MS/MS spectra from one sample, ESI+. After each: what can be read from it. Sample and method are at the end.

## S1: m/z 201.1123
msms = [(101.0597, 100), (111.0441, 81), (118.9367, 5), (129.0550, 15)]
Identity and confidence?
Composition C10H17O4+; not identified further. Estimated probability 1.00. Elutes at 1.9 min.
Annotated peaks: m/z 101.0597 C5H9O2+ | m/z 111.0441 C6H7O2+ | m/z 129.0550 C6H9O3+

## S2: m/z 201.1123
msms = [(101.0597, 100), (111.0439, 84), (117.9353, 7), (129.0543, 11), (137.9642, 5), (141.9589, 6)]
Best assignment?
Composition C10H17O4+; not identified further. Estimated probability 1.00. Elutes at 1.4 min.
Annotated peaks: m/z 101.0597 C5H9O2+ | m/z 111.0439 C6H7O2+ | m/z 129.0543 C6H9O3+

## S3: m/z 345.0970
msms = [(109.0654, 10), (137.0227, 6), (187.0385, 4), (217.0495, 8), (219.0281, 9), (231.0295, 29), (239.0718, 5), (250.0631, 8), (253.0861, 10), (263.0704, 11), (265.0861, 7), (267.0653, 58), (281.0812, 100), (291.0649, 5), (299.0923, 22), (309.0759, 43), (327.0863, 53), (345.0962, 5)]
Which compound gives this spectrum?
Composition C18H17O7+; not identified further. Estimated probability 1.00. Elutes at 4.0 min.
Annotated peaks: m/z 109.0654 C7H9O+ | m/z 137.0227 C7H5O3+ | m/z 217.0495 C12H9O4+ | m/z 219.0281 C11H7O5+ | m/z 231.0295 C12H7O5+ | m/z 253.0861 C16H13O3+ | m/z 263.0704 C17H11O3+ | m/z 265.0861 C17H13O3+ | m/z 267.0653 C16H11O4+ | m/z 281.0812 C17H13O4+ | m/z 291.0649 C18H11O4+ | m/z 299.0923 C17H15O5+ | m/z 309.0759 C18H13O5+ | m/z 327.0863 C18H15O6+ | m/z 345.0962 precursor

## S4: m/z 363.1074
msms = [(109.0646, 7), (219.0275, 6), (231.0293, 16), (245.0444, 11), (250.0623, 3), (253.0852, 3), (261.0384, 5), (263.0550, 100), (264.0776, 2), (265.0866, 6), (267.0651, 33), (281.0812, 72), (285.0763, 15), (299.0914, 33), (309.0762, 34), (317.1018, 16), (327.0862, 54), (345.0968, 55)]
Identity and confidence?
Ion C18H19O8+, likely [M+H]+ of C18H18O8; structure open. Estimated probability 0.94. Elutes at 3.7 min.
Annotated peaks: m/z 109.0646 C7H9O+ | m/z 231.0293 C12H7O5+ | m/z 245.0444 C13H9O5+ | m/z 261.0384 C13H9O6+ | m/z 263.0550 C13H11O6+ | m/z 265.0866 C17H13O3+ | m/z 267.0651 C16H11O4+ | m/z 281.0812 C17H13O4+ | m/z 285.0763 C16H13O5+ | m/z 299.0914 C17H15O5+ | m/z 309.0762 C18H13O5+ | m/z 317.1018 C17H17O6+ | m/z 327.0862 C18H15O6+ | m/z 345.0968 C18H17O7+

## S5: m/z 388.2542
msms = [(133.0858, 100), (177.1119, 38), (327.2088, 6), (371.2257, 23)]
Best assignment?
C16H34O9, seen as [M+NH4]+; assigned to Octaethylene glycol, OCCOCCOCCOCCOCCOCCOCCOCCO. Class: Organooxygen compounds. Estimated probability 0.91. Elutes at 3.4 min.
Ranked candidates for C16H34O9 [M+NH4]+: Octaethylene glycol, OCCOCCOCCOCCOCCOCCOCCOCCO: 0.91 | something else: 0.09
Annotated peaks: m/z 133.0858 C6H13O3+ from *CCOCCOCCO | m/z 177.1119 C8H17O4+ from *CCOCCOCCOCCO | m/z 371.2257 C16H35O9+

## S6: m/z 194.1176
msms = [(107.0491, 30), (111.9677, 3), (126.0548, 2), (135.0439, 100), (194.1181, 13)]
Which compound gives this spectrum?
Composition C11H16NO2+; not identified further. Estimated probability 0.99. Elutes at 0.6 min.
Annotated peaks: m/z 107.0491 C7H7O+ | m/z 135.0439 C8H7O2+ | m/z 194.1181 precursor

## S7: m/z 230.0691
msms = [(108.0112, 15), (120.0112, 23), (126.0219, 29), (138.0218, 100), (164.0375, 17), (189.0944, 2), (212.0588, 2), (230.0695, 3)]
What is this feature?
Neutral formula C6H15NO6S ([M+H]+); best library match TES, SMILES O=S(=O)(O)CCNC(CO)(CO)CO. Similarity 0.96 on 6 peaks. Elutes at 0.6 min.
Annotated peaks: m/z 108.0112 C2H6NO2S+ | m/z 120.0112 C3H6NO2S+ | m/z 126.0219 C2H8NO3S+ | m/z 138.0218 C3H8NO3S+ | m/z 164.0375 C5H10NO3S+ | m/z 212.0588 C6H14NO5S+ | m/z 230.0695 precursor

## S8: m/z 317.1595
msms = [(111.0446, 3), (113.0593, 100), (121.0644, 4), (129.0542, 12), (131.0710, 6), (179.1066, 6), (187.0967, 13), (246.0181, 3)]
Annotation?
Composition C15H25O7+; not identified further. Estimated probability 0.99. Elutes at 3.6 min.
Annotated peaks: m/z 113.0593 C6H9O2+ | m/z 129.0542 C6H9O3+ | m/z 131.0710 C6H11O3+ | m/z 179.1066 C11H15O2+ | m/z 187.0967 C9H15O4+

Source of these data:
Organism or sample type: Streptomyces sp. MBT84
Mass spectrometer: Shimadzu 9030 QTOF mass spectrometer
Time: 5 days
Medium: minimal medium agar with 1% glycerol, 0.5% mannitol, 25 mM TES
Material: agar culture extract
Treatment: catechol
Dose: 100 µM
Title: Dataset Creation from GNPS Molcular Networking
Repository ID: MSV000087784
